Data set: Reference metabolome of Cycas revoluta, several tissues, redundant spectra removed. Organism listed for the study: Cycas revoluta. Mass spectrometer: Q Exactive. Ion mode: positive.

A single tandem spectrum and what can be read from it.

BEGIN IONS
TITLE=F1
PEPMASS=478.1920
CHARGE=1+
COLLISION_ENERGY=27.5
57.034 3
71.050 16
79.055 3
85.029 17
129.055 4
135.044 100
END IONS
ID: Likely formula C20H28O12 ([M+NH4]+, ion C20H32NO12+). Class: Benzodioxoles.
Structure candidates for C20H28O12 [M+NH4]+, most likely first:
  CC1OC(OCC2OC(OCc3ccc4c(c3)OCO4)C(O)C(O)C2O)C(O)C(O)C1O (in silico) (21%)
  something else (79%)
Peak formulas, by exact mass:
  m/z 135.044 C8H7O2+
  m/z 129.055 C6H9O3+
  m/z 85.029 C4H5O2+
  m/z 71.050 C4H7O+
